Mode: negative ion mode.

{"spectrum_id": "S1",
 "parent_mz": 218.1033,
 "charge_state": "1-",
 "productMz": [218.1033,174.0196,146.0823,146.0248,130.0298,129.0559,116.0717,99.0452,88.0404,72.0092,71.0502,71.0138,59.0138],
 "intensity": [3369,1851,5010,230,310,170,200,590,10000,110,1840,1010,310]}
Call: Level 2: pantothenic acid | C9H17NO5 | [M-H]- | CC(C)(CO)C(O)C(=O)NCCC(=O)O. Belongs to Organic oxygen compounds / Organooxygen compounds. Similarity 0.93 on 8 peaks. CE 27.5.
Annotated peaks: 218.1033 C9H16NO5- precursor; 146.0823 C6H12NO3- from *NC(=O)C(O)C(C)(C)CO; 129.0559 C6H9O3- from *C(=O)C(O)C(C)(C)CO; 116.0717 C5H10NO2-; 99.0452 C5H7O2-; 88.0404 C3H6NO2-; 71.0502 C4H7O- from *C(C)(C)CO; 71.0138 C3H3O2-; 59.0138 C2H3O2- acetate or sugar cross-ring ion

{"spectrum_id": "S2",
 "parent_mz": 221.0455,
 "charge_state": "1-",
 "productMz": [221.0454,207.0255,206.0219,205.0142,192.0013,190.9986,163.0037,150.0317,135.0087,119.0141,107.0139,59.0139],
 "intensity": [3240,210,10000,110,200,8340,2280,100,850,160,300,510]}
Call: Isofraxidin, C11H10O5, [M-H]-, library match (level 2). SMILES COc1cc2ccc(=O)oc2c(OC)c1O. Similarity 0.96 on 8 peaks. CE 27.5.
Annotated peaks: 221.0454 C11H9O5- precursor; 206.0219 C10H6O5-•

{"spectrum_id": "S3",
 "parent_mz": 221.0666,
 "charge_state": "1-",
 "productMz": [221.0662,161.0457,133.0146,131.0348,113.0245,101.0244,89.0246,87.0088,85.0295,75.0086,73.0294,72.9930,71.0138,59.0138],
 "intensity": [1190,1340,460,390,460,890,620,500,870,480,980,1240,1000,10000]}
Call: The ion is C8H13O7-. CE 27.5.
Annotated peaks: 221.0662 C8H13O7- precursor; 161.0457 C6H9O5- loss of C2H4O2; 133.0146 C4H5O5- loss of C4H8O2; 113.0245 C5H5O3-; 101.0244 C4H5O3-; 89.0246 C3H5O3-; 87.0088 C3H3O3-; 85.0295 C4H5O2-; 75.0086 C2H3O3-; 73.0294 C3H5O2-; 72.9930 C2HO3-; 71.0138 C3H3O2-; 59.0138 C2H3O2-

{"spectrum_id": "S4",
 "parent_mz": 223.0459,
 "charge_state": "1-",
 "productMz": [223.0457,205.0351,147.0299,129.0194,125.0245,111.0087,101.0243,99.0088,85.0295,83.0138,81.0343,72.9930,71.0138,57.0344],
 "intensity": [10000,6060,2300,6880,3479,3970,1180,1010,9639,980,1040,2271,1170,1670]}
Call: Likely formula C7H12O8 ([M-H]-, ion C7H11O8-). Class: Organooxygen compounds. CE 27.5.
Chance of each structure for C7H12O8 [M-H]-: 40% 2,3,5-trihydroxy-4-methoxyhexanedioic acid, COC(C(O)C(=O)O)C(O)C(O)C(=O)O; 5% 2,3,5,6-tetrahydroxyheptanedioic acid, O=C(O)C(O)C(O)CC(O)C(O)C(=O)O; 4% 2,3,4,5-tetrahydroxy-3-methylhexanedioic acid, CC(O)(C(O)C(=O)O)C(O)C(O)C(=O)O; 3% 2,3,4,5-tetrahydroxy-2-methylhexanedioic acid, CC(O)(C(=O)O)C(O)C(O)C(O)C(=O)O; 48% none of these
Annotated peaks: 223.0457 C7H11O8- precursor; 205.0351 C7H9O7- loss of H2O; 147.0299 C5H7O5- loss of C2H4O3; 129.0194 C5H5O4- loss of C2H6O4; 125.0245 C6H5O3- loss of CH6O5; 111.0087 C5H3O3-; 101.0243 C4H5O3-; 99.0088 C4H3O3-; 85.0295 C4H5O2-; 83.0138 C4H3O2-; 81.0343 C5H5O-; 72.9930 C2HO3-; 71.0138 C3H3O2-; 57.0344 C3H5O-

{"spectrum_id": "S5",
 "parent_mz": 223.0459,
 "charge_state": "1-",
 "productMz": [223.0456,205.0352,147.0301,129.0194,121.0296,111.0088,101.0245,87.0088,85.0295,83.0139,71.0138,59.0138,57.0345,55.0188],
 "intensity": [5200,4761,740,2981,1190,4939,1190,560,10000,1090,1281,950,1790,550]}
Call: Likely formula C7H12O8 ([M-H]-, ion C7H11O8-). Class: Organooxygen compounds. CE 27.5.
Chance of each structure for C7H12O8 [M-H]-: 40% 2,3,5-trihydroxy-4-methoxyhexanedioic acid, COC(C(O)C(=O)O)C(O)C(O)C(=O)O; 5% 2,3,5,6-tetrahydroxyheptanedioic acid, O=C(O)C(O)C(O)CC(O)C(O)C(=O)O; 4% 2,3,4,5-tetrahydroxy-3-methylhexanedioic acid, CC(O)(C(O)C(=O)O)C(O)C(O)C(=O)O; 3% 2,3,4,5-tetrahydroxy-2-methylhexanedioic acid, CC(O)(C(=O)O)C(O)C(O)C(O)C(=O)O; 48% none of these
Annotated peaks: 223.0456 C7H11O8- precursor; 205.0352 C7H9O7- loss of H2O; 147.0301 C5H7O5- loss of C2H4O3; 129.0194 C5H5O4- loss of C2H6O4; 111.0088 C5H3O3-; 101.0245 C4H5O3-; 87.0088 C3H3O3-; 85.0295 C4H5O2-; 83.0139 C4H3O2-; 71.0138 C3H3O2-; 59.0138 C2H3O2-; 57.0345 C3H5O-; 55.0188 C3H3O-

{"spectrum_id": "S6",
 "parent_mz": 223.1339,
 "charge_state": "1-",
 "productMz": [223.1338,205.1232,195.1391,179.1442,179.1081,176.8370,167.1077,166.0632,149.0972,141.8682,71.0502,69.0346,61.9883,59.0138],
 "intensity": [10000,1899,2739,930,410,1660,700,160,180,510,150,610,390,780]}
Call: The ion is C13H19O3-. Class: Fatty Acyls. CE 27.5.
Annotated peaks: 223.1338 C13H19O3- precursor; 205.1232 C13H17O2- loss of H2O; 195.1391 C12H19O2- loss of CO; 179.1442 C12H19O- loss of CO2; 179.1081 C11H15O2- loss of C2H4O; 167.1077 C10H15O2- loss of C3H4O; 149.0972 C10H13O- loss of C3H6O2; 71.0502 C4H7O-; 69.0346 C4H5O-; 59.0138 C2H3O2-

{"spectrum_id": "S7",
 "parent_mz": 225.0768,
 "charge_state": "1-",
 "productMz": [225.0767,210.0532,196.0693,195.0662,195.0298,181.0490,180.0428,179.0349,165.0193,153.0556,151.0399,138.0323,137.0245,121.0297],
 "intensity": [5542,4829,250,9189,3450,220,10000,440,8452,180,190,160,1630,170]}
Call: The ion is C11H13O5-. Class: Organooxygen compounds. CE 27.5.
Annotated peaks: 225.0767 C11H13O5- precursor; 210.0532 C10H10O5-•; 195.0662 C10H11O4- loss of CH2O; 195.0298 C9H7O5- loss of C2H6; 180.0428 C9H8O4-•; 179.0349 C9H7O4- loss of C2H6O; 165.0193 C8H5O4- loss of C3H8O; 137.0245 C7H5O3- loss of C4H8O2

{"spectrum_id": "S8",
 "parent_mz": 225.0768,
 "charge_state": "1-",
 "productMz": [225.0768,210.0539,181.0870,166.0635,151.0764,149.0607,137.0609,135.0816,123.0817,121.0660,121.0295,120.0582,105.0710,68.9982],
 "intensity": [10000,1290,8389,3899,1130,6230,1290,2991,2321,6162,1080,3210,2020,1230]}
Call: The ion is C11H13O5-. CE 27.5.
Annotated peaks: 225.0768 C11H13O5- precursor; 210.0539 C10H10O5-•; 181.0870 C10H13O3- loss of CO2; 166.0635 C9H10O3-•; 151.0764 C9H11O2- loss of C2H2O3; 149.0607 C9H9O2- loss of C2H4O3; 137.0609 C8H9O2- loss of C3H4O3; 135.0816 C9H11O- loss of C2H2O4; 123.0817 C8H11O-; 121.0660 C8H9O-; 121.0295 C7H5O2-; 120.0582 C8H8O-•; 105.0710 C8H9-; 68.9982 C3HO2-

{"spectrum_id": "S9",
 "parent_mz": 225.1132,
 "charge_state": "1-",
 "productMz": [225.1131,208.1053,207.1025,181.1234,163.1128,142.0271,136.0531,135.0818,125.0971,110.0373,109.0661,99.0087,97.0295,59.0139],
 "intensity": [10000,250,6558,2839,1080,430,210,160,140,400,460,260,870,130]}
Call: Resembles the [M-H]- spectrum of 5-(4-methyl-5-oxo-2H-furan-3-yl)pentanoic acid (CC1=C(CCCCC(=O)O)COC1=O, m/z 197.0819); the precursor differs by +C2H4. (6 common, 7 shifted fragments) Ion C12H17O4-, neutral C12H18O4. Treat the relationship as a lead only. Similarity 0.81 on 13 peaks. CE 27.5.
Annotated peaks: 225.1131 C12H17O4- precursor; 207.1025 C12H15O3- loss of H2O; 181.1234 C11H17O2- loss of CO2; 163.1128 C11H15O- loss of CH2O3; 135.0818 C9H11O- loss of C3H6O3; 125.0971 C8H13O-; 109.0661 C7H9O-; 97.0295 C5H5O2-; 59.0139 C2H3O2-

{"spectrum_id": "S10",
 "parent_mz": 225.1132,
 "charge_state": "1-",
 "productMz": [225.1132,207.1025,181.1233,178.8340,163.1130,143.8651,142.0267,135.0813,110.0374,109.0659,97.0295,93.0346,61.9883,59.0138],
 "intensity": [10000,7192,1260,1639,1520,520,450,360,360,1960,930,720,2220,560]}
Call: The ion is C12H17O4-. CE 27.5.
Annotated peaks: 225.1132 C12H17O4- precursor; 207.1025 C12H15O3- loss of H2O; 181.1233 C11H17O2- loss of CO2; 163.1130 C11H15O- loss of CH2O3; 135.0813 C9H11O- loss of C3H6O3; 109.0659 C7H9O-; 97.0295 C5H5O2-; 93.0346 C6H5O-; 59.0138 C2H3O2-

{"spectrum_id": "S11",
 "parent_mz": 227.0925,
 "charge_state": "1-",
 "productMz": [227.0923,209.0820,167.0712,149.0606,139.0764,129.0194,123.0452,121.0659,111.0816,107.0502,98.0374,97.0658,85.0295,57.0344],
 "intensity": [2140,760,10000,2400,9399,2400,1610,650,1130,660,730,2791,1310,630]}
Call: The ion is C11H15O5-. CE 27.5.
Annotated peaks: 227.0923 C11H15O5- precursor; 209.0820 C11H13O4- loss of H2O; 167.0712 C9H11O3- loss of C2H4O2; 149.0606 C9H9O2- loss of C2H6O3; 139.0764 C8H11O2- loss of C3H4O3; 129.0194 C5H5O4- loss of C6H10O; 123.0452 C7H7O2-; 121.0659 C8H9O-; 111.0816 C7H11O-; 107.0502 C7H7O-; 97.0658 C6H9O-; 85.0295 C4H5O2-; 57.0344 C3H5O-

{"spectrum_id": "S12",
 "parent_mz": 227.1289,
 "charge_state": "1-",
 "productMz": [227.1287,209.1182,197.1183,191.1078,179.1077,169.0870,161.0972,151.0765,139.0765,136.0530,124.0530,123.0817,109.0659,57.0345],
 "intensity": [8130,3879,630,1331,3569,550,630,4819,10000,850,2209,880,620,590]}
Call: The ion is C12H19O4-. CE 27.5.
Annotated peaks: 227.1287 C12H19O4- precursor; 209.1182 C12H17O3- loss of H2O; 197.1183 C11H17O3- loss of CH2O; 191.1078 C12H15O2- loss of 2 H2O; 179.1077 C11H15O2- loss of CH4O2; 169.0870 C9H13O3- loss of C3H6O; 161.0972 C11H13O- loss of CH6O3; 151.0765 C9H11O2- loss of C3H8O2; 139.0765 C8H11O2- loss of C4H8O2; 124.0530 C7H8O2-•; 123.0817 C8H11O-; 109.0659 C7H9O-; 57.0345 C3H5O-

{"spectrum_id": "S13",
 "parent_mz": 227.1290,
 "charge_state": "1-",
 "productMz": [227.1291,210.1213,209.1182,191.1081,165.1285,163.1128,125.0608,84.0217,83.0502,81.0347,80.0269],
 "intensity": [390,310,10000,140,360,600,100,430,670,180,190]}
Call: The ion is C12H19O4-. CE 27.5.
Annotated peaks: 227.1291 C12H19O4- precursor; 209.1182 C12H17O3- loss of H2O; 163.1128 C11H15O- loss of CH2O2 + H2O; 83.0502 C5H7O-

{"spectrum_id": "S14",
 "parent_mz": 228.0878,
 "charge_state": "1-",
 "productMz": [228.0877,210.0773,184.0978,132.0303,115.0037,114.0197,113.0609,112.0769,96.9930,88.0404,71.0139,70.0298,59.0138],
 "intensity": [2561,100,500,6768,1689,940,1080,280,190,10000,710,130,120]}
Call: Likely formula C10H15NO5 ([M-H]-, ion C10H14NO5-). Class: Carboxylic acids and derivatives. CE 27.5.
Chance of each structure for C10H15NO5 [M-H]-: 16% CCC=CCC(=O)NC(CC(=O)O)C(=O)O (in silico); 4% CC(C)=CCC(=O)NC(CC(=O)O)C(=O)O (in silico); 80% none of these
Annotated peaks: 228.0877 C10H14NO5- precursor; 184.0978 C9H14NO3- loss of CO2; 132.0303 C4H6NO4- loss of C6H8O; 115.0037 C4H3O4-; 114.0197 C4H4NO3-; 113.0609 C6H9O2-; 88.0404 C3H6NO2-; 71.0139 C3H3O2-

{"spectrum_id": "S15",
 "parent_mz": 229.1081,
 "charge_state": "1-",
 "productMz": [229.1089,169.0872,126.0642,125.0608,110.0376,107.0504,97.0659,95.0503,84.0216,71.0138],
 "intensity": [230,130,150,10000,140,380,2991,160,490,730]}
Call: The ion is C11H17O5-. CE 27.5.
Annotated peaks: 229.1089 C11H17O5- precursor; 125.0608 C7H9O2-; 97.0659 C6H9O-; 71.0138 C3H3O2-

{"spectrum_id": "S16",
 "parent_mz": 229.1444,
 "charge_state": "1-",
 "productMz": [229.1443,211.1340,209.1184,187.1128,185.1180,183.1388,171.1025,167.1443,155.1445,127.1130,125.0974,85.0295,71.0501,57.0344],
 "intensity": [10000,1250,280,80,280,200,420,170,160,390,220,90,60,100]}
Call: The ion is C12H21O4-. CE 27.5.
Annotated peaks: 229.1443 C12H21O4- precursor; 211.1340 C12H19O3- loss of H2O; 185.1180 C10H17O3- loss of C2H4O; 183.1388 C11H19O2- loss of CH2O2; 171.1025 C9H15O3- loss of C3H6O; 167.1443 C11H19O- loss of CH2O3; 155.1445 C10H19O- loss of C2H2O3; 127.1130 C8H15O-; 125.0974 C8H13O-; 85.0295 C4H5O2-; 71.0501 C4H7O-; 57.0344 C3H5O-

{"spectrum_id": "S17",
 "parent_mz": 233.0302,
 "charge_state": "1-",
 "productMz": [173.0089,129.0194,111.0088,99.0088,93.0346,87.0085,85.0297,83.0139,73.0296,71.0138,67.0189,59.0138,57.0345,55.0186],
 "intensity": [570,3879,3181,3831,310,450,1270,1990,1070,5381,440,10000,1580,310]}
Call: Likely formula C8H10O8 ([M-H]-, ion C8H9O8-). CE 27.5.
Annotated peaks: 173.0089 C6H5O6- loss of C2H4O2; 129.0194 C5H5O4-; 111.0088 C5H3O3-; 99.0088 C4H3O3-; 87.0085 C3H3O3-; 85.0297 C4H5O2-; 83.0139 C4H3O2-; 73.0296 C3H5O2-; 71.0138 C3H3O2-; 67.0189 C4H3O-; 59.0138 C2H3O2-; 57.0345 C3H5O-

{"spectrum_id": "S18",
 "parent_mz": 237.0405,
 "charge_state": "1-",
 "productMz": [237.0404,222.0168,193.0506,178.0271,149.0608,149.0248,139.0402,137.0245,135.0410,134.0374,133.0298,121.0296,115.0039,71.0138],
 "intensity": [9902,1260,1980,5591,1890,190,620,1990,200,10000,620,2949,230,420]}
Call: Likely formula C11H10O6 ([M-H]-, ion C11H9O6-). Class: Cinnamic acids and derivatives. CE 27.5.
Chance of each structure for C11H10O6 [M-H]-: 30% 5-[(E)-2-carboxyethenyl]-2-hydroxy-3-methoxybenzoic acid, COc1cc(C=CC(=O)O)cc(C(=O)O)c1O; 8% 2-[(4-hydroxy-3-methoxyphenyl)methylidene]propanedioic acid, COc1cc(C=C(C(=O)O)C(=O)O)ccc1O; 3% 2-[(3-hydroxy-4-methoxyphenyl)methylidene]propanedioic acid, COc1ccc(C=C(C(=O)O)C(=O)O)cc1O; 59% none of these
Annotated peaks: 237.0404 C11H9O6- precursor; 222.0168 C10H6O6-•; 193.0506 C10H9O4- loss of CO2; 178.0271 C9H6O4-•; 149.0608 C9H9O2- loss of C2O4; 139.0402 C7H7O3- loss of C4H2O3; 137.0245 C7H5O3-; 134.0374 C8H6O2-•; 133.0298 C8H5O2-; 121.0296 C7H5O2-; 71.0138 C3H3O2-

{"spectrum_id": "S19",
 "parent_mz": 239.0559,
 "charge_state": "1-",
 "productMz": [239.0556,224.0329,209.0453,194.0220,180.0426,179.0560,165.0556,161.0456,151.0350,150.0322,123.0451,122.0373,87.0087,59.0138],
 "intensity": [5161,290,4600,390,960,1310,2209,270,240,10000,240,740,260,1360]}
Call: Likely formula C11H12O6 ([M-H]-, ion C11H11O6-). Class: Organooxygen compounds. CE 27.5.
Annotated peaks: 239.0556 C11H11O6- precursor; 209.0453 C10H9O5- loss of CH2O; 165.0556 C9H9O3- loss of C2H2O3; 150.0322 C8H6O3-•; 59.0138 C2H3O2-

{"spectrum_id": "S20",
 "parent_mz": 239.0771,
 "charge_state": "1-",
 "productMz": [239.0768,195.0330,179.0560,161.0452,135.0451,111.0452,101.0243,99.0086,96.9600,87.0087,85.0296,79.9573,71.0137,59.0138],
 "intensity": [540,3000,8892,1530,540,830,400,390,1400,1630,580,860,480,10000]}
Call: The ion is C8H15O8-. Class: Organooxygen compounds. CE 27.5.
Annotated peaks: 239.0768 C8H15O8- precursor; 179.0560 C6H11O6- loss of C2H4O2; 161.0452 C6H9O5- loss of C2H6O3; 111.0452 C6H7O2-; 101.0243 C4H5O3-; 87.0087 C3H3O3-; 85.0296 C4H5O2-; 71.0137 C3H3O2-; 59.0138 C2H3O2-

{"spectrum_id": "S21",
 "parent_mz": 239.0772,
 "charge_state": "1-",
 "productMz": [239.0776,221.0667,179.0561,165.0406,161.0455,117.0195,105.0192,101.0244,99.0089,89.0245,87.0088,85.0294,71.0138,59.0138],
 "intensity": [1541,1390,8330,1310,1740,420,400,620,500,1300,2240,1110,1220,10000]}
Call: The ion is C8H15O8-. Class: Organooxygen compounds. CE 27.5.
Annotated peaks: 239.0776 C8H15O8- precursor; 221.0667 C8H13O7- loss of H2O; 179.0561 C6H11O6- loss of C2H4O2; 165.0406 C5H9O6- loss of C3H6O2; 161.0455 C6H9O5- loss of C2H6O3; 117.0195 C4H5O4-; 105.0192 C3H5O4-; 101.0244 C4H5O3-; 99.0089 C4H3O3-; 89.0245 C3H5O3-; 87.0088 C3H3O3-; 85.0294 C4H5O2-; 71.0138 C3H3O2-; 59.0138 C2H3O2-

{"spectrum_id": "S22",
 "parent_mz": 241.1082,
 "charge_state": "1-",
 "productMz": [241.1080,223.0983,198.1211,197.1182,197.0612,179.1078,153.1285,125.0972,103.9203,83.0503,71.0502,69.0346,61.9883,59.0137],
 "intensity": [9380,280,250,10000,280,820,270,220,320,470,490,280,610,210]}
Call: Likely formula C12H18O5 ([M-H]-, ion C12H17O5-). CE 27.5.
Annotated peaks: 241.1080 C12H17O5- precursor; 197.1182 C11H17O3- loss of CO2; 179.1078 C11H15O2- loss of CH2O3; 83.0503 C5H7O-; 71.0502 C4H7O-

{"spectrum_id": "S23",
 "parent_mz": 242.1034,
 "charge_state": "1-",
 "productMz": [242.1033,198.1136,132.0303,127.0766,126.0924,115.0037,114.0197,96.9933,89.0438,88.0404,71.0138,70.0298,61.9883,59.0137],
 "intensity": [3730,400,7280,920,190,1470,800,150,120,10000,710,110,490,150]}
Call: Likely formula C11H17NO5 ([M-H]-, ion C11H16NO5-). CE 27.5.
Chance of each structure for C11H17NO5 [M-H]-: 15% CCCC=CCC(=O)NC(CC(=O)O)C(=O)O (in silico); 85% none of these
Annotated peaks: 242.1033 C11H16NO5- precursor; 198.1136 C10H16NO3- loss of CO2; 132.0303 C4H6NO4-; 127.0766 C7H11O2-; 115.0037 C4H3O4-; 114.0197 C4H4NO3-; 88.0404 C3H6NO2-; 71.0138 C3H3O2-

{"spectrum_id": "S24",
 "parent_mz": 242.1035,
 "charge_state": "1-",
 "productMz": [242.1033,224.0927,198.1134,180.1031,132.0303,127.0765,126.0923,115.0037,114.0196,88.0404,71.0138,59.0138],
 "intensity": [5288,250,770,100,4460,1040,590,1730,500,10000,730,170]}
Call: Likely formula C11H17NO5 ([M-H]-, ion C11H16NO5-). Class: Carboxylic acids and derivatives. CE 27.5.
Chance of each structure for C11H17NO5 [M-H]-: 15% CCCC=CCC(=O)NC(CC(=O)O)C(=O)O (in silico); 85% none of these
Annotated peaks: 242.1033 C11H16NO5- precursor; 198.1134 C10H16NO3- loss of CO2; 132.0303 C4H6NO4-; 127.0765 C7H11O2-; 126.0923 C7H12NO-; 115.0037 C4H3O4-; 114.0196 C4H4NO3-; 88.0404 C3H6NO2-; 71.0138 C3H3O2-

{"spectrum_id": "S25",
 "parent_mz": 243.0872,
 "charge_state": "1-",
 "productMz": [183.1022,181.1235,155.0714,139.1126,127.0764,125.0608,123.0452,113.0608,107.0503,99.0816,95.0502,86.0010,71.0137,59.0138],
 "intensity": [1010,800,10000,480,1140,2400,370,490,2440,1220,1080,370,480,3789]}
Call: The ion is C11H15O6-. CE 27.5.
Annotated peaks: 155.0714 C8H11O3- loss of C3H4O3; 127.0764 C7H11O2-; 125.0608 C7H9O2-; 113.0608 C6H9O2-; 107.0503 C7H7O-; 99.0816 C6H11O-; 95.0502 C6H7O-; 71.0137 C3H3O2-; 59.0138 C2H3O2-

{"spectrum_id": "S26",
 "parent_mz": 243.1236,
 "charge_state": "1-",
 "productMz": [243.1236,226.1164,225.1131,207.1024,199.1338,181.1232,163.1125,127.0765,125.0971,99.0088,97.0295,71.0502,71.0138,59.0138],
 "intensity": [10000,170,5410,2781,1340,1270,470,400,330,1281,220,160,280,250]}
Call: [M-H]- of 4-Oxododecanedioic acid (C12H20O5); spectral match. O=C(O)CCCCCCCC(=O)CCC(=O)O In shorthand, FA 12:2;O3. Compound class: Keto acids and derivatives. CE 27.5.
Annotated peaks: 243.1236 C12H19O5- precursor; 225.1131 C12H17O4- loss of H2O; 207.1024 C12H15O3- loss of 2 H2O; 199.1338 C11H19O3- loss of CO2; 181.1232 C11H17O2- loss of CH2O3; 163.1125 C11H15O- loss of CH4O4; 125.0971 C8H13O-; 99.0088 C4H3O3- from *C(=O)CCC(=O)O; 97.0295 C5H5O2-; 71.0502 C4H7O-; 59.0138 C2H3O2- acetate or sugar cross-ring ion

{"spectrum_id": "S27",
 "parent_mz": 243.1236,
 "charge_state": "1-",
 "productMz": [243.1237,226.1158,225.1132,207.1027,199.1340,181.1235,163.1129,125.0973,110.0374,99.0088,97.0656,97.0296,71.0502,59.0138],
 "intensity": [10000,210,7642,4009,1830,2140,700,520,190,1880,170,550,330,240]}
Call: 4-Oxododecanedioic acid, C12H20O5, [M-H]-, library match (level 2). SMILES O=C(O)CCCCCCCC(=O)CCC(=O)O. CE 27.5.
Annotated peaks: 243.1237 C12H19O5- precursor; 225.1132 C12H17O4- loss of H2O; 207.1027 C12H15O3- loss of 2 H2O; 199.1340 C11H19O3- loss of CO2; 181.1235 C11H17O2- loss of CH2O3; 163.1129 C11H15O- loss of CH4O4; 125.0973 C8H13O-; 99.0088 C4H3O3- from *C(=O)CCC(=O)O; 97.0656 C6H9O-; 97.0296 C5H5O2-; 71.0502 C4H7O-; 59.0138 C2H3O2- acetate or sugar cross-ring ion

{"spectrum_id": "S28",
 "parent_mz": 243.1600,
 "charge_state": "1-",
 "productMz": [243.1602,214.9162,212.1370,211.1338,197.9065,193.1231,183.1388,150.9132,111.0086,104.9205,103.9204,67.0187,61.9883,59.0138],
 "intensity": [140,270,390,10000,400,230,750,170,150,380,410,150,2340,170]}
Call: The ion is C13H23O4-. CE 27.5.
Annotated peaks: 243.1602 C13H23O4- precursor; 211.1338 C12H19O3- loss of CH4O; 183.1388 C11H19O2- loss of C2H4O2

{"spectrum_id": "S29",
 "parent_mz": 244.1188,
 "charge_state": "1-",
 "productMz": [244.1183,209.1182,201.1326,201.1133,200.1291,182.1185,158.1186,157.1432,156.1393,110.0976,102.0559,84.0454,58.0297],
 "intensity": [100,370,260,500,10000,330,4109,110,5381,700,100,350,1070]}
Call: Best ion formula, uncertain: C11H18NO5-. CE 27.5.
Annotated peaks: 244.1183 C11H18NO5- precursor; 201.1133 C10H17O4- loss of HNCO; 200.1291 C10H18NO3- loss of CO2; 158.1186 C8H16NO2- loss of C3H2O3; 156.1393 C9H18NO- loss of C2O4; 110.0976 C7H12N-; 58.0297 C2H4NO-

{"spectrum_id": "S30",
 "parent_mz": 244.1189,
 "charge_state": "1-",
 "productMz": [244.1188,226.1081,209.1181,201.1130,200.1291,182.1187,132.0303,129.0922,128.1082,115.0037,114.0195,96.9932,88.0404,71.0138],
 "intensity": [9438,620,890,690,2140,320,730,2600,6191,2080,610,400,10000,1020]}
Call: The ion is C11H18NO5-. Class: Carboxylic acids and derivatives. CE 27.5.
Annotated peaks: 244.1188 C11H18NO5- precursor; 201.1130 C10H17O4- loss of HNCO; 200.1291 C10H18NO3- loss of CO2; 132.0303 C4H6NO4-; 129.0922 C7H13O2-; 128.1082 C7H14NO-; 115.0037 C4H3O4-; 114.0195 C4H4NO3-; 96.9932 C4HO3-; 88.0404 C3H6NO2-; 71.0138 C3H3O2-

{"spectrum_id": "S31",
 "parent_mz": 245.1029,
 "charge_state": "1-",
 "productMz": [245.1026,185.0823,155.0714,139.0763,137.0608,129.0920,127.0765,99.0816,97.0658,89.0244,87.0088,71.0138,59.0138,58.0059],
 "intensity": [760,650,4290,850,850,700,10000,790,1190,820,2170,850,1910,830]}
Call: Likely formula C11H18O6 ([M-H]-, ion C11H17O6-). CE 27.5.
Annotated peaks: 245.1026 C11H17O6- precursor; 185.0823 C9H13O4- loss of C2H4O2; 155.0714 C8H11O3- loss of C3H6O3; 139.0763 C8H11O2-; 137.0608 C8H9O2-; 129.0920 C7H13O2-; 127.0765 C7H11O2-; 99.0816 C6H11O-; 97.0658 C6H9O-; 89.0244 C3H5O3-; 87.0088 C3H3O3-; 71.0138 C3H3O2-; 59.0138 C2H3O2-

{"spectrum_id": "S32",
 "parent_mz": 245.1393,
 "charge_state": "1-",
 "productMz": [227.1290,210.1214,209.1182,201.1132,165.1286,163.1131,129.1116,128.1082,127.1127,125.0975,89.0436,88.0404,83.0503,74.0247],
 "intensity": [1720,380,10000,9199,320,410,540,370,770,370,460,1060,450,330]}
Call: Likely formula C12H22O5 ([M-H]-, ion C12H21O5-). CE 27.5.
Annotated peaks: 227.1290 C12H19O4- loss of H2O; 209.1182 C12H17O3- loss of 2 H2O; 201.1132 C10H17O4- loss of C2H4O; 163.1131 C11H15O- loss of CH6O4; 127.1127 C8H15O-; 83.0503 C5H7O-

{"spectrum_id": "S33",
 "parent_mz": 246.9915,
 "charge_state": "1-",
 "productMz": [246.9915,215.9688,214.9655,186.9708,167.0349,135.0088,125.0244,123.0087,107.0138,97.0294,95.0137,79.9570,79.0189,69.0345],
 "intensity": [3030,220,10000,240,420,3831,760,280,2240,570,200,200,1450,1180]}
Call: Likely formula C8H8O7S ([M-H]-, ion C8H7O7S-). CE 27.5.
Chance of each structure for C8H8O7S [M-H]-: 14% COC(=O)c1cc(OS(=O)(=O)O)ccc1O (in silico); 6% 3,4-dihydroxy-5-methoxycarbonylbenzenesulfonic acid, COC(=O)c1cc(S(=O)(=O)O)cc(O)c1O; 80% none of these
Annotated peaks: 246.9915 C8H7O7S- precursor; 167.0349 C8H7O4- loss of SO3; 125.0244 C6H5O3-; 97.0294 C5H5O2-; 79.0189 C5H3O-; 69.0345 C4H5O-

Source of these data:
Source given for the study: Melia azedarach
Acquired on: Q Exactive
Data set: Reference metabolome of Melia azedarach, several tissues, redundant spectra removed
